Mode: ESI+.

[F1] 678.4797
{678.4778, 100} = C35H68NO11+ (precursor)
{661.4501, 15} = C35H65O11+ (loss of NH3)
{537.3278, 1} = C26H49O11+
{535.3115, 1} = C26H47O11+
{335.2614, 1}
{291.2325, 3} = C19H31O2+
{247.2057, 2} = C17H27O+
{221.1378, 1}
{184.0722, 4} = C9H12O4+•
{177.1121, 1} = C8H17O4+
{133.0869, 2} = C6H13O3+
{131.0694, 1}
{89.0608, 1}
Interpretation: Ion C35H68NO11+, likely [M+NH4]+ of C35H64O11; structure open. Retention 1.3 min.
Possible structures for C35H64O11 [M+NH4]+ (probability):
- CCCCCCCCCc1ccc(OCCOCCOCCOCCOCCOCCOCCOCCOCCOCCO)cc1 (0.49)
- CCCCCCCCCc1ccccc1OCCOCCOCCOCCOCCOCCOCCOCCOCCOCCO (0.09)
- CCC(C)CCC(CC)c1ccc(OCCOCCOCCOCCOCCOCCOCCOCCOCCOCCO)cc1 (0.04)
- CC(C)C(C)CC(C)(C)c1ccc(OCCOCCOCCOCCOCCOCCOCCOCCOCCOCCO)cc1 (0.04)
- not listed (0.34)

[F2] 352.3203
{352.3211, 100} = C22H42NO2+ (precursor)
{337.1545, 14}
{335.2959, 42} = C22H39O2+ (loss of NH3)
{334.3084, 2}
{334.2528, 3}
{323.6567, 2}
{317.2842, 6} = C22H37O+ (loss of H2O + NH3)
{289.2971, 2}
{265.2123, 2}
{265.1640, 2}
{251.2004, 3} = C16H27O2+
{195.1254, 3}
{161.1290, 2}
{151.1527, 2}
{151.1070, 3}
{149.1300, 2}
{147.1175, 3} = C11H15+
{137.1341, 2}
{135.1152, 2}
{121.1001, 3}
{109.1020, 3} = C8H13+
{95.0866, 3}
{93.0728, 2}
{91.0590, 2}
{81.0697, 4} = C6H9+
{67.0602, 2}
{59.0635, 3}
{55.0569, 2}
Interpretation: Composition C22H42NO2+; not identified further. Retention 2.0 min.

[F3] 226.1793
{226.1791, 100} = C13H24NO2+ (precursor)
{209.1534, 39} = C13H21O2+ (loss of NH3)
{208.1688, 15} = C13H22NO+ (loss of H2O)
{191.1426, 18} = C13H19O+ (loss of H2O + NH3)
{191.0876, 9}
{180.1739, 14} = C12H22N+ (loss of CH2O2)
{173.1319, 43} = C13H17+ (loss of 2 H2O + NH3)
{167.0833, 4}
{163.1485, 9} = C12H19+ (loss of CH5NO2)
{145.1115, 15}
{143.1544, 24}
{142.0676, 12}
{135.0767, 6}
{125.0773, 6}
{117.0687, 7}
{105.0699, 11} = C8H9+
{95.0848, 19} = C7H11+
{93.0700, 5} = C7H9+
{91.0556, 12}
{84.0819, 8}
{83.0853, 6} = C6H11+
{83.0580, 7}
{81.0701, 17} = C6H9+
{79.0571, 11}
{77.0392, 10} = C6H5+
{69.0721, 8}
{67.0610, 9}
{67.0558, 5}
Interpretation: Composition C13H24NO2+; not identified further. Retention 3.1 min.

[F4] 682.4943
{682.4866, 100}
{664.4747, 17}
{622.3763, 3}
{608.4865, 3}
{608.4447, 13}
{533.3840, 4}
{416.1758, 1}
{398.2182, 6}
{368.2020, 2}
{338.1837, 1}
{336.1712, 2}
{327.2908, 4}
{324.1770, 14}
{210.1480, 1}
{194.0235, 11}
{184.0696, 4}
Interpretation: Not annotated. Retention 3.2 min.

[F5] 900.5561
{900.5545, 43} = C47H83NO13P+ (precursor)
{883.5327, 16} = C47H80O13P+ (loss of NH3)
{623.5026, 100}
Interpretation: Ion C47H83NO13P+, likely [M+NH4]+ of C47H79O13P; structure open. Retention 4.9 min.

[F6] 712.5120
{712.5103, 100} = C36H75NO10P+ (precursor)
{695.6207, 1}
{695.5081, 3}
{695.4456, 2}
{537.3653, 2}
{523.5077, 1}
{523.4714, 39} = C33H63O4+
{365.2380, 2}
{305.2032, 1}
{184.0762, 2} = C12H10NO+
{88.1125, 10} = C5H14N+
Interpretation: The ion is best explained as C36H75NO10P+. Retention 5.0 min.

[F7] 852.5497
{852.5518, 100} = C50H79NO8P+ (precursor)
{849.8044, 1}
{834.5833, 10}
{794.5732, 1}
{711.4975, 1}
{695.5120, 1}
{667.5199, 2} = C43H72O3P+
{649.5276, 1}
{575.5054, 2} = C37H67O4+
{184.0727, 12} = C5H15NO4P+
Interpretation: Lipid: PC 42:11 (C50H78NO8P, [M+H]+). Sum composition; the individual chains are not resolved. Retention 5.2 min.

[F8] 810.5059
{810.5094, 100} = C47H73NO8P+ (precursor)
{669.4882, 96} = C45H65O4+
{625.5194, 32} = C41H69O4+
{385.2741, 6} = C25H37O3+
Interpretation: [M+H]+ of PE 42:11, C47H72NO8P (rule-based lipid annotation). Sum composition; the individual chains are not resolved. Retention 5.4 min.

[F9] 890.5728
{890.5671, 56} = C46H85NO13P+ (precursor)
{881.4911, 3}
{880.5684, 10}
{880.4815, 6}
{879.5649, 17}
{878.5731, 29}
{873.5782, 6}
{873.5415, 16}
{873.4960, 6}
{872.5839, 3}
{832.5303, 6} = C43H79NO12P+ (loss of C3H6O)
{831.5089, 2}
{800.5213, 6} = C46H75NO8P+ (loss of H10O5)
{723.5261, 2}
{718.4669, 8} = C37H69NO10P+
{717.5121, 3}
{717.4639, 5}
{613.5168, 100} = C40H69O4+
{353.0302, 3}
{327.2880, 7} = C20H39O3+
{184.0718, 7}
Interpretation: Formula only (level 4): ion C46H85NO13P+; adduct uncertain. Retention 5.5 min.

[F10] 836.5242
{836.5193, 43} = C49H75NO8P+ (precursor)
{833.8535, 4}
{697.6241, 5}
{697.4262, 4} = C41H62O7P+
{697.2301, 7}
{697.0226, 5}
{696.6060, 5}
{695.4970, 100}
{693.2837, 3}
{651.5289, 66}
{526.2943, 3}
{508.2851, 3}
{385.2720, 9}
{354.2795, 6} = C24H36NO+
{341.3040, 3}
{131.0853, 2}
Interpretation: Composition C49H75NO8P+; not identified further. Retention 5.7 min.

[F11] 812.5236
{812.5256, 100} = C47H75NO8P+ (precursor)
{671.5013, 88}
{627.5328, 64} = C41H71O4+
{385.2731, 6}
{341.3039, 6} = C21H41O3+
Interpretation: Lipid: PE 42:10 (C47H74NO8P, [M+H]+). Sum composition; the individual chains are not resolved. Retention 5.7 min.

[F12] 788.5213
{788.5236, 77} = C45H75NO8P+ (precursor)
{647.5028, 100} = C43H67O4+
{603.5337, 13} = C39H71O4+
{184.0737, 2}
Interpretation: Composition C45H75NO8P+; not identified further. Retention 6.0 min.

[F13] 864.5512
{864.5504, 73} = C51H79NO8P+ (precursor)
{806.5665, 41}
{723.5311, 100}
{679.5654, 9} = C45H75O4+
{385.2738, 5} = C25H37O3+
{184.0737, 4}
Interpretation: [M+H]+ of PE 46:12, C51H78NO8P (rule-based lipid annotation). Retention 6.1 min.

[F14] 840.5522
{840.5570, 90} = C49H79NO8P+ (precursor)
{782.5679, 38}
{699.5331, 100}
{655.5648, 62} = C43H75O4+
{184.0738, 4}
Interpretation: Lipid: PE 44:10 (C49H78NO8P, [M+H]+). Retention 6.3 min.

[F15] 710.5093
{710.5112, 100} = C40H73NO7P+ (precursor)
{692.5185, 2}
{692.4838, 1}
{581.5336, 1}
{569.4891, 10}
{484.2873, 2}
{424.3009, 1}
{364.2599, 6} = C18H39NO4P+
{361.2732, 22} = C23H37O3+
{350.2435, 11} = C17H37NO4P+
{347.2577, 4} = C22H35O3+
{330.2849, 1}
{313.2726, 1}
{287.2349, 1}
{265.2491, 1}
{252.2634, 1}
{203.1777, 1}
{189.1622, 1}
{187.0759, 1}
{186.0784, 1}
{185.0736, 1}
{184.0757, 2} = C12H10NO+
{171.1180, 1}
{169.0990, 1}
Interpretation: Composition C40H73NO7P+; not identified further. Retention 6.4 min.

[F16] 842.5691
{842.5716, 73} = C49H81NO8P+ (precursor)
{784.5829, 100}
{783.4898, 3}
{701.5466, 31}
{657.5726, 8}
{184.0733, 11} = C5H15NO4P+
Interpretation: Precursor ion composition C49H81NO8P+; no structure assigned. Retention 6.6 min.

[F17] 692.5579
{692.5555, 100} = C38H79NO7P+ (precursor)
{577.5193, 6} = C37H69O4+
{551.5022, 23} = C35H67O4+
{184.0732, 26} = C5H15NO4P+
{125.0004, 1}
Interpretation: [M+H]+ of PC O-30:0, C38H78NO7P. Retention 6.6 min.

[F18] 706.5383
{706.5367, 100} = C38H77NO8P+ (precursor)
{689.5159, 5}
{671.5036, 6} = C38H72O7P+ (loss of H2O + NH3)
{565.5178, 18} = C36H69O4+
{385.2719, 9}
{363.2841, 1}
{361.2742, 11} = C23H37O3+
{311.2367, 1} = C22H31O+
{293.2267, 1} = C22H29+
{287.2381, 1} = C20H31O+
{269.2249, 2} = C20H29+
{227.1765, 1}
{203.1788, 1} = C15H23+
{199.1469, 1}
{185.1326, 1} = C14H17+
{184.0727, 16} = C5H15NO4P+
{171.1165, 1} = C13H15+
{145.1022, 1}
{133.1023, 1}
Interpretation: Composition C38H77NO8P+; not identified further. Retention 7.1 min.

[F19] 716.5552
{716.5568, 100} = C40H79NO7P+ (precursor)
{698.5397, 1}
{609.2484, 1}
{601.5165, 3} = C39H69O4+
{575.5359, 16}
{462.2912, 2}
{448.2801, 1}
{392.2830, 1}
{378.2767, 20} = C19H41NO4P+
{364.2609, 1}
{353.3055, 3} = C22H41O3+
{339.2884, 38} = C21H39O3+
{338.2111, 1}
{325.2744, 4} = C20H37O3+
{313.2762, 1}
{293.2863, 2}
{280.3006, 3} = C19H38N+
{265.2529, 1}
{184.0715, 2}
Interpretation: Composition C40H79NO7P+; not identified further. Likely class: Glycerophospholipids. Retention 7.4 min.

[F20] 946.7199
{946.7157, 100} = C52H100NO13+ (precursor)
{929.5650, 2}
{928.7013, 70}
{888.6519, 4}
{888.6133, 2}
{886.5767, 23}
{815.6404, 2}
{810.6151, 2}
{788.6194, 2}
{766.6506, 3}
{622.6083, 6}
{604.5992, 57} = C40H78NO2+
{588.6033, 1}
{586.5901, 7}
{574.5870, 2}
{282.2806, 1} = C18H36NO+
{264.2680, 14} = C18H34N+
{184.0729, 2}
Interpretation: Level 3: C52H99NO13 | [M+H]+ | Hex2Cer 18:1;O2/22:0 or isomer. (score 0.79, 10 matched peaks). Retention 7.6 min.

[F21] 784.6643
{784.6581, 38} = C46H90NO8+ (precursor)
{766.6531, 100} = C46H88NO7+ (loss of H2O)
{725.5081, 4}
{643.5910, 3}
{622.6121, 8} = C40H80NO3+
{604.6013, 56} = C40H78NO2+
{601.5139, 2}
{588.6070, 4}
{586.5910, 17} = C40H76NO+
{574.5913, 3}
{282.2795, 4}
{264.2688, 23} = C18H34N+
{252.2683, 3}
Interpretation: Composition C46H90NO8+; not identified further. Retention 7.8 min.

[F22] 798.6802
{790.6459, 9}
{784.6036, 3}
{780.6677, 76} = C47H90NO7+ (loss of H2O)
{739.5766, 9}
{739.4739, 8}
{739.4477, 5}
{738.4143, 2}
{657.5936, 2}
{657.5669, 7} = C39H77O7+
{636.6348, 5}
{636.6090, 3}
{618.6168, 24} = C41H80NO2+
{602.6187, 5}
{600.6122, 4}
{600.6014, 5}
{579.5312, 3}
{497.3780, 4}
{408.3091, 7} = C24H42NO4+
{391.2825, 100} = C24H39O4+
{390.0420, 3}
{279.1581, 12} = C16H23O4+
{264.2699, 11} = C18H34N+
{261.1519, 4}
{250.2551, 4}
{184.0740, 10}
{167.0377, 3}
{167.0305, 4}
{149.0228, 24} = C8H5O3+
Interpretation: Ion C47H92NO8+, likely [M+H]+ of C47H91NO8; structure open. Retention 8.1 min.

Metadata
Organism: Mus musculus
Sample metadata: health: control; genotype: db/m; enos background: +/+; material: retina
Dataset: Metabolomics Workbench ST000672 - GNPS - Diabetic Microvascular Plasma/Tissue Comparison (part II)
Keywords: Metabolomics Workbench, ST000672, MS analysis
